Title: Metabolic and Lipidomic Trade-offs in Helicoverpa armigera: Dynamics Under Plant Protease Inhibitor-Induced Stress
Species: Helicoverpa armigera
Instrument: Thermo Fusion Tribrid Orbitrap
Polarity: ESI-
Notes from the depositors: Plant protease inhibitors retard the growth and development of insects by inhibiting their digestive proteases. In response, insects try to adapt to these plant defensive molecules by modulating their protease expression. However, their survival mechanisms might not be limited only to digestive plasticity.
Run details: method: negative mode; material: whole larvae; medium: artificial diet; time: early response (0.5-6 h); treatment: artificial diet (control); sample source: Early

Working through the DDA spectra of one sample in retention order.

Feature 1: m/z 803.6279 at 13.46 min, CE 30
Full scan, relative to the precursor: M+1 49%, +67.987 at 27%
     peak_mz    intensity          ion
     78.9587            3
    168.0429           21 C4H11NO4P-
    255.2322            2
    279.2328            5  C18H31O2-
    280.2357            6
    309.6790            2
    743.6071          100 C42H84N2O6P- loss of C2H4O2
-> [M+HCOO]- of SM 38:1;O2, C43H87N2O6P (rule-based lipid annotation).

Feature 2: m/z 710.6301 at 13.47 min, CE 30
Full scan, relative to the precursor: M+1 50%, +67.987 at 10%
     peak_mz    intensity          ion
     75.9806            8
     96.8946            7
    199.0049            8
    233.2507            8
    255.2325            9  C16H31O2-
    358.9615            9
    408.3859           17 C26H50NO2-
    410.3991            9 C26H52NO2-
    454.3062            8
    496.0329            8
    657.3011            8
    664.6246          100 C42H82NO4- loss of CH2O2
-> The ion is C43H84NO6-.

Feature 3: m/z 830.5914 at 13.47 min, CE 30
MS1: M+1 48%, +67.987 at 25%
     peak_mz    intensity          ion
    168.0427           12 C4H11NO4P-
    168.1226            3
    229.0869            3
    236.1284            3
    255.0580            3
    279.2327          100  C18H31O2-
    281.2484           28  C18H33O2-
    283.2641           28  C18H35O2-
    287.7284            3
    580.4406            3
    717.5466            4
    770.6282           65
-> C45H85NO10P-; most likely C44H84NO8P as [M+HCOO]-. No structure assigned. Class: Glycerophospholipids.

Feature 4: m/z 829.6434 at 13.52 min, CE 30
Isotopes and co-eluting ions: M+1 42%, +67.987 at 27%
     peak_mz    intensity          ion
     78.9589            5       O3P-
     89.9949            3
    168.0430           24 C4H11NO4P-
    234.0565            4
    279.2336           10  C18H31O2-
    280.2360            7
    281.2492           14  C18H33O2-
    282.2527            8
    305.1656            3
    310.1951            3
    769.6227          100 C44H86N2O6P- loss of C2H4O2
-> sphingomyelin; SM 40:2;O2; C45H89N2O6P; [M+HCOO]-. Sum composition; the individual chains are not resolved.

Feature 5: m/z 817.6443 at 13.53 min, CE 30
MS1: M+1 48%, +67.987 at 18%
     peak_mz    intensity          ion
    115.0509            5  C4H7N2O2-
    127.8904            5
    168.0431           29 C4H11NO4P-
    197.7634            5
    199.2300            5
    279.2326           13  C18H31O2-
    281.2484            6  C18H33O2-
    532.7444            6
    749.9414            6
    757.6232          100 C43H86N2O6P- loss of C2H4O2
    762.3123            7
    817.6495           24 C45H90N2O8P- precursor
-> sphingomyelin; SM 39:1;O2; C44H89N2O6P; [M+HCOO]-.

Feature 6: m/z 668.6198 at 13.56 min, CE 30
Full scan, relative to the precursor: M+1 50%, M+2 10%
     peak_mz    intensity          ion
    183.8135           27
    310.1276           27
    320.1241           30
    348.7636           25
    392.3890           47  C26H50NO-
    611.5417           28
    622.6150          100 C40H80NO3- loss of CH2O2
-> The ion is C41H82NO5-. Class: Sphingolipids.

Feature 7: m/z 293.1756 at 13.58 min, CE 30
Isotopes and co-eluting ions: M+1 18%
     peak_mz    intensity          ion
    192.1154            4
    220.1467           42 C14H20O2-•
    221.1545          100 C14H21O2- loss of C3H4O2
    236.1052           62 C13H16O4-•
-> Formula only (level 4): ion C17H25O4-; adduct uncertain.

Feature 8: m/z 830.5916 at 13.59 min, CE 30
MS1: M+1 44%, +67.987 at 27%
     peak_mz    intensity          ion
     97.0669            3
    104.9043            3
    168.0433           13 C4H11NO4P-
    209.9412            3
    249.7460            3
    250.8293            3
    258.0504            4
    269.8684            4
    279.2328          100  C18H31O2-
    281.2486           30  C18H33O2-
    283.2645           35  C18H35O2-
    336.2115            4
    364.2128            4
    455.0602            3
    599.6434            4
    770.6282           36
-> C45H85NO10P-; most likely C44H84NO8P as [M+HCOO]-. No structure assigned. Class: Glycerophospholipids.

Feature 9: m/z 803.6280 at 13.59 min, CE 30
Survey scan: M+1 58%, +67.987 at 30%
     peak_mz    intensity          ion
     75.0112            3
     78.9586            5       O3P-
    104.0554            3
    111.0429            3
    156.8779            3
    168.0427           19 C4H11NO4P-
    181.8199            3
    255.2326            5  C16H31O2-
    256.2357            3
    279.2328            6  C18H31O2-
    280.2354            7
    396.0167            3
    518.6595            3
    743.5336            6
    743.6077          100 C42H84N2O6P- loss of C2H4O2
-> Lipid: SM 38:1;O2 (C43H87N2O6P, [M+HCOO]-).

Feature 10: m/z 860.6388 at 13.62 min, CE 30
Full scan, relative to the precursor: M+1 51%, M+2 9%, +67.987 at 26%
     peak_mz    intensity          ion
    112.9854            3
    162.1479            2
    164.0489            3
    168.0426            4
    242.2817            2
    247.9885            2
    248.9603            9
    279.2330            4  C18H31O2-
    280.2359            4
    281.2486          100  C18H33O2-
    283.2637           13  C18H35O2-
    309.2802            7  C20H37O2-
    311.2955           37  C20H39O2-
    316.9478            5
    407.7761            3
    432.3466            2
    536.3714            5 C27H55NO7P-
    649.5430            2
    800.6195            4 C45H87NO8P- loss of C2H4O2
-> Fragments are those of a phosphatidylcholine. Mass fits PC 18:1_20:0, C46H90NO8P, as [M+HCOO]-.

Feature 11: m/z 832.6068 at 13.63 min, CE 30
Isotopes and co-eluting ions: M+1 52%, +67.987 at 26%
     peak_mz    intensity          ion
    168.0427            8 C4H11NO4P-
    279.2327            3
    281.2485          100  C18H33O2-
    283.2641           43  C18H35O2-
    508.3399            7 C25H51NO7P-
    772.6444           32
-> Lipid PC 36:1 (C44H86NO8P, [M+HCOO]-); chains and positions are not fixed.

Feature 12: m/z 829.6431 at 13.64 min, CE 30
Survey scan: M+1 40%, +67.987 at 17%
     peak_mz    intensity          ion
    168.0425           24 C4H11NO4P-
    279.2327           18  C18H31O2-
    280.2363           12
    281.2484           26  C18H33O2-
    282.2519           22
    693.8130            8
    769.6229          100 C44H86N2O6P- loss of C2H4O2
-> SM 40:2;O2, C45H89N2O6P, [M+HCOO]-; sphingomyelin by its class-specific fragments.

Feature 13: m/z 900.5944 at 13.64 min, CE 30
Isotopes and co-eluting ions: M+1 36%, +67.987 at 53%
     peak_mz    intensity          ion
    112.9855          100  C2H2NaO4-
    130.9377           12
    224.9635           12
    244.0526           14
    271.8974           14
    356.4185           15
    394.2887           14
    445.4055           14  C30H53O2-
    584.1888           14
-> The ion is C46H88NNaO12P-. Another ion of the same compound would help confirm this.

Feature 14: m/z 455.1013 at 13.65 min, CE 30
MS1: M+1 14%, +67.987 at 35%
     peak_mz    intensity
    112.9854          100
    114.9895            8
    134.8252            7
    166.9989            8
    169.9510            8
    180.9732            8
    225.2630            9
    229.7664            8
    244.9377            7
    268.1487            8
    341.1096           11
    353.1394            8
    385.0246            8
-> Unassigned.

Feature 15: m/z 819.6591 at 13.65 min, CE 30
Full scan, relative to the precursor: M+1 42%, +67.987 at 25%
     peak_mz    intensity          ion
     84.0334            9
     89.8778            7
    168.0426           23 C4H11NO4P-
    240.9510            7
    265.8862            7
    281.2495           10  C18H33O2-
    282.2515           11
    347.2899            7 C18H39N2O4-
    354.1362            7
    376.0134            8
    415.7820            9
    759.6377          100 C43H88N2O6P- loss of C2H4O2
    801.1084            7
-> SM 39:0;O2, C44H91N2O6P, [M+HCOO]-; sphingomyelin by its class-specific fragments.

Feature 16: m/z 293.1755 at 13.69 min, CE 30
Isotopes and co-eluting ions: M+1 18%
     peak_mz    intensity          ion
    192.1154            6
    218.0948            2
    220.1467           44 C14H20O2-•
    221.1545          100 C14H21O2- loss of C3H4O2
    236.1052           61 C13H16O4-•
-> Formula only (level 4): ion C17H25O4-; adduct uncertain.

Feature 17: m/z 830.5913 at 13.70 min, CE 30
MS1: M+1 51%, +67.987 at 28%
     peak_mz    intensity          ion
     82.0691            4
    102.9499            5
    113.1154            4
    212.8947            4
    279.2329          100  C18H31O2-
    281.2484           33  C18H33O2-
    283.2644           33  C18H35O2-
    643.7911            6
    660.3942            4
    770.6295           25
-> The ion is C45H85NO10P-. Class: Glycerophospholipids.

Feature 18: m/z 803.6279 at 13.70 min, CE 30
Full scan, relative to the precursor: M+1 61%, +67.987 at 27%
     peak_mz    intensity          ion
     78.9585            4       O3P-
     90.8856            4
    168.0428           12 C4H11NO4P-
    279.2328           11  C18H31O2-
    280.2365           11
    310.3880            5
    481.3639            4
    601.9197            4
    743.6075          100 C42H84N2O6P- loss of C2H4O2
-> Fragments are those of a sphingomyelin. Mass fits SM 38:1;O2, C43H87N2O6P, as [M+HCOO]-.

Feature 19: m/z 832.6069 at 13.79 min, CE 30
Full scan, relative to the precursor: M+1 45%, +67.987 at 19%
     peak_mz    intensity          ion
     78.9588            5       O3P-
     87.9312            2
     96.0423            3
    101.9329            2
    105.0933            2
    168.0427           13 C4H11NO4P-
    201.9548            2
    215.0117            3
    224.0690            4
    279.2333            3
    281.2486          100  C18H33O2-
    283.2642           47  C18H35O2-
    312.0627            3
    340.2767            3
    365.7661            3
    483.5530            2
    508.3389            4
    772.5694            4
    772.6437           61
    809.5969            3
-> Lipid PC 36:1 (C44H86NO8P, [M+HCOO]-); chains and positions are not fixed.

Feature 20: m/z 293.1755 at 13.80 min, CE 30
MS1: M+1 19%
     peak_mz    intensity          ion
    192.1152            6
    218.0947            2
    220.1467           45 C14H20O2-•
    221.1545          100 C14H21O2- loss of C3H4O2
    236.1053           65 C13H16O4-•
-> Level 4: C17H26O4 | [M-H]-.
